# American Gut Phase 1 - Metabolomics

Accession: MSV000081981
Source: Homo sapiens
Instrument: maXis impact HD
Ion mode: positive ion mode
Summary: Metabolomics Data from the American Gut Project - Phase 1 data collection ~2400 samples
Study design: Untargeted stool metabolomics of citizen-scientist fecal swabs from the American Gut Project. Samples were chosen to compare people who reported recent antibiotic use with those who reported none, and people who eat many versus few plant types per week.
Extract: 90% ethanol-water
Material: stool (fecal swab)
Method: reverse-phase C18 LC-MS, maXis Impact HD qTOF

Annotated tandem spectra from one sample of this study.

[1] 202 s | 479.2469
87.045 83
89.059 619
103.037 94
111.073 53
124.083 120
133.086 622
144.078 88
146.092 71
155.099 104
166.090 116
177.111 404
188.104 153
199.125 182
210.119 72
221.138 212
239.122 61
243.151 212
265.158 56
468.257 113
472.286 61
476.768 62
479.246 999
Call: Composition C20H40NaO11+; not identified further. Another ion of the same compound would help confirm this. Estimated probability 0.91.
Fragment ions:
m/z 87.045 C4H7O2+
m/z 89.059 C4H9O2+
m/z 133.086 C6H13O3+
m/z 221.138 C10H21O5+
m/z 479.246 C20H40NaO11+ (precursor)

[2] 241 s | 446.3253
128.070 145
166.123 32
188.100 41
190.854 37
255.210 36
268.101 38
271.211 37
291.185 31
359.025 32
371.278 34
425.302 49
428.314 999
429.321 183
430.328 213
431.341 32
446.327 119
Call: Composition C27H44NO4+; not identified further. Class: Steroids and steroid derivatives. Estimated probability 1.00.
Fragment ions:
m/z 128.070 C6H10NO2+
m/z 428.314 C27H42NO3+
m/z 429.321 C27H43NO3+•
m/z 446.327 C27H44NO4+ (precursor)

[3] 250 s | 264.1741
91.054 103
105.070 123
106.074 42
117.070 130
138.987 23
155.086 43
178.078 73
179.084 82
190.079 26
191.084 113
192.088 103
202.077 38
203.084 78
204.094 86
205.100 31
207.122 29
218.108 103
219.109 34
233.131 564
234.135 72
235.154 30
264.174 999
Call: Composition C19H22N+; not identified further. Class: Dibenzocycloheptenes. Estimated probability 1.00.
Fragment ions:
m/z 91.054 C7H7+
m/z 105.070 C8H9+
m/z 117.070 C9H9+
m/z 155.086 C12H11+
m/z 178.078 C14H10+•
m/z 179.084 C14H11+
m/z 191.084 C15H11+
m/z 204.094 C16H12+•
m/z 218.108 C17H14+•
m/z 233.131 C18H17+
m/z 264.174 C19H22N+ (precursor)

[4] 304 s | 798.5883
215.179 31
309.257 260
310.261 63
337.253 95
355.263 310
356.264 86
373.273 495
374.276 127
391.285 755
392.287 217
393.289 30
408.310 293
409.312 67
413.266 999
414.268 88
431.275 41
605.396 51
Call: Composition C48H80NO8+; not identified further. Another ion of the same compound would help confirm this. Estimated probability 0.94.
Fragment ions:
m/z 309.257 C23H33+
m/z 337.253 C24H33O+
m/z 355.263 C24H35O2+
m/z 373.273 C24H37O3+
m/z 391.285 C24H39O4+
m/z 408.310 C24H42NO4+
m/z 413.266 C26H37O4+
m/z 431.275 C33H35+

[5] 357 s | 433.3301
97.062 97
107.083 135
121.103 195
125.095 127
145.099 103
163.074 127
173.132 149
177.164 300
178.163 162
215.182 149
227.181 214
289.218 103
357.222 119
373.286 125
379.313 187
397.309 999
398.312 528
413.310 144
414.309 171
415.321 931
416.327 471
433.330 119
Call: Composition C27H45O4+; not identified further. Class: Steroids and steroid derivatives. Estimated probability 0.96.
Chance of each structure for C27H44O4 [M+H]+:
13% CC(C)CCCC(C)C1CCC2C3=CC(O)C45CC(O)CCC4(C)C3(CCC21C)OO5
8% CC(C)CCCC(C)C1CCC2(O)C3=CC(=O)C4(O)CC(O)CCC4(C)C3CCC12C
3% 9alpha,11alpha-epoxycholest-7-en-3beta,5alpha,6beta-triol, CC(C)CCCC(C)C1CCC2C3=CC(O)C4(O)CC(O)CCC4(C)C34OC4CC21C
76% not listed
Fragment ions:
m/z 173.132 C13H17+
m/z 177.164 C13H21+
m/z 397.309 C27H41O2+
m/z 415.321 C27H43O3+
m/z 416.327 C27H44O3+•
m/z 433.330 C27H45O4+ (precursor)

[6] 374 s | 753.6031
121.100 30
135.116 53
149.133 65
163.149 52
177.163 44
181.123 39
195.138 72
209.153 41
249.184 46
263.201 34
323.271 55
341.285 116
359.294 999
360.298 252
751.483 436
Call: Composition C48H81O6+; not identified further. Class: Steroids and steroid derivatives. Estimated probability 1.00.
Fragment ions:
m/z 135.116 C10H15+
m/z 149.133 C11H17+
m/z 163.149 C12H19+
m/z 177.163 C13H21+
m/z 195.138 C12H19O2+
m/z 209.153 C13H21O2+
m/z 249.184 C16H25O2+
m/z 323.271 C24H35+
m/z 341.285 C24H37O+
m/z 359.294 C24H39O2+

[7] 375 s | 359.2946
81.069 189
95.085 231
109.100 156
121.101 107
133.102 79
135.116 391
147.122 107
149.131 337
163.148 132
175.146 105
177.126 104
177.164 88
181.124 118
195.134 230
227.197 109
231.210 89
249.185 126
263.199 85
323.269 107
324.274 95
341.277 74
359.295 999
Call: Composition C24H39O2+; not identified further. Class: Steroids and steroid derivatives. Estimated probability 1.00.
Fragment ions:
m/z 81.069 C6H9+
m/z 95.085 C7H11+
m/z 121.101 C9H13+
m/z 135.116 C10H15+
m/z 149.131 C11H17+
m/z 163.148 C12H19+
m/z 177.126 C12H17O+
m/z 177.164 C13H21+
m/z 231.210 C17H27+
m/z 249.185 C16H25O2+
m/z 263.199 C17H27O2+
m/z 359.295 C24H39O2+ (precursor)

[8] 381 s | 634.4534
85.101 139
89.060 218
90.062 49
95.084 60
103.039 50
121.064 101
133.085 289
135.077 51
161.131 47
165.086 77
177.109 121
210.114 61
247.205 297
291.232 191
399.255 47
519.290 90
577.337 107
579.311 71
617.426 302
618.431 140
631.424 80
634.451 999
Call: [M+NH4]+ of C33H60O10: Nonoxynol-9, CCCCCCCCCc1ccc(OCCOCCOCCOCCOCCOCCOCCOCCOCCO)cc1, or an isomer much like it. Estimated probability 0.91.
Chance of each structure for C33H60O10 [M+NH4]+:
23% Nonoxynol-9, CCCCCCCCCc1ccc(OCCOCCOCCOCCOCCOCCOCCOCCOCCO)cc1
8% CCC(C)CC(C)(CC)c1ccc(OCCOCCOCCOCCOCCOCCOCCOCCOCCO)cc1
4% CCC(C)CCC(CC)c1ccc(OCCOCCOCCOCCOCCOCCOCCOCCOCCO)cc1
3% CCCCCC(C)(CC)c1ccc(OCCOCCOCCOCCOCCOCCOCCOCCOCCO)cc1
62% not listed
Fragment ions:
m/z 85.101 C6H13+
m/z 89.060 C4H9O2+
m/z 103.039 C4H7O3+
m/z 121.064 C8H9O+
m/z 133.085 C6H13O3+
m/z 247.205 C17H27O+
m/z 291.232 C19H31O2+
m/z 617.426 C33H61O10+
m/z 634.451 C33H64NO10+ (precursor)

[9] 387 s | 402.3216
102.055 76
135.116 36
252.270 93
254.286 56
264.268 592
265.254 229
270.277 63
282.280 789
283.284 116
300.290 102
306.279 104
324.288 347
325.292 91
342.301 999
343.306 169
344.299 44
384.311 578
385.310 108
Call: Ion C22H44NO5+, likely [M+H]+ of C22H43NO5; structure open. Class: Carboxylic acids and derivatives. Estimated probability 0.96.
Chance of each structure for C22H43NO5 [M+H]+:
17% CCCCCCCCCCCCCCC(OC(C)=O)C(O)C(CO)NC(C)=O
8% CCCCCCCCCCCCCCC(O)C(OC(C)=O)C(CO)NC(C)=O
4% CCCCCCCCCCCCCCC(OC(C)=O)C(OC(C)=O)C(N)CO
4% CCCCCCCCCCCCCCC(O)C(O)C(CO)N(C(C)=O)C(C)=O
67% not listed
Fragment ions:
m/z 102.055 C4H8NO2+
m/z 252.270 C17H34N+
m/z 264.268 C18H34N+
m/z 270.277 C17H36NO+
m/z 282.280 C18H36NO+
m/z 300.290 C18H38NO2+
m/z 306.279 C20H36NO+
m/z 324.288 C20H38NO2+
m/z 342.301 C20H40NO3+
m/z 384.311 C22H42NO4+

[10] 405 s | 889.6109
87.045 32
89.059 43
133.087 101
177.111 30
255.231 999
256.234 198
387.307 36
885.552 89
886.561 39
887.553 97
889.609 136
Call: Composition C44H89O17+; not identified further. Another ion of the same compound would help confirm this. Estimated probability 0.91.
Fragment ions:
m/z 89.059 C4H9O2+
m/z 255.231 C16H31O2+
m/z 889.609 C44H89O17+ (precursor)

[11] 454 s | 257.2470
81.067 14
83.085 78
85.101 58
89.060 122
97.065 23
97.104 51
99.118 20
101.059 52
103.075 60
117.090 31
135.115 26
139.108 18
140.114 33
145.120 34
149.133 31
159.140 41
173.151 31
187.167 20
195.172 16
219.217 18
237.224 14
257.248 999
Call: Composition C16H33O2+; not identified further. Estimated probability 1.00.
Chance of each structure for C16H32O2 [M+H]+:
47% Methyl pentadecanoate, CCCCCCCCCCCCCCC(=O)OC
4% Palmitic acid, CCCCCCCCCCCCCCCC(=O)O
3% Ethyl myristate, CCCCCCCCCCCCCC(=O)OCC
46% not listed
Fragment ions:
m/z 83.085 C6H11+
m/z 85.101 C6H13+
m/z 97.065 C6H9O+
m/z 101.059 C5H9O2+
m/z 103.075 C5H11O2+
m/z 117.090 C6H13O2+
m/z 257.248 C16H33O2+ (precursor)

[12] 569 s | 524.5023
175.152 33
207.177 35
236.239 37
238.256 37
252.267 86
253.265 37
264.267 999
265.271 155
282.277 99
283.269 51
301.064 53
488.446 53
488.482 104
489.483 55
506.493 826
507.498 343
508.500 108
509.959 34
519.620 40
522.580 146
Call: Cer 18:1;O2/15:0, C33H65NO3, [M+H]+; ceramide by its class-specific fragments.
Fragment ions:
m/z 252.267 C17H34N+
m/z 264.267 C18H34N+
m/z 282.277 C18H36NO+
m/z 488.482 C33H62NO+
m/z 506.493 C33H64NO2+

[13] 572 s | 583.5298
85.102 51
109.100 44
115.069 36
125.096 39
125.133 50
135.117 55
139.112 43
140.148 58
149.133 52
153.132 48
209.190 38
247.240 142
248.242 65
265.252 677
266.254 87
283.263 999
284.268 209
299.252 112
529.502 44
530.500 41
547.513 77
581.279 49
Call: Ion C36H71O5+, likely [M+H]+ of C36H70O5; structure open. Class: Fatty Acyls. Estimated probability 0.96.
Chance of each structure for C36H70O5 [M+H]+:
13% 12-(12-hydroxyoctadecanoyloxy)octadecanoic acid, CCCCCCC(O)CCCCCCCCCCC(=O)OC(CCCCCC)CCCCCCCCCCC(=O)O
6% 12-(7-hydroxyoctadecanoyloxy)octadecanoic acid, CCCCCCCCCCCC(O)CCCCCC(=O)OC(CCCCCC)CCCCCCCCCCC(=O)O
81% not listed
Fragment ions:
m/z 85.102 C6H13+
m/z 109.100 C8H13+
m/z 125.133 C9H17+
m/z 135.117 C10H15+
m/z 139.112 C9H15O+
m/z 149.133 C11H17+
m/z 265.252 C18H33O+
m/z 283.263 C18H35O2+
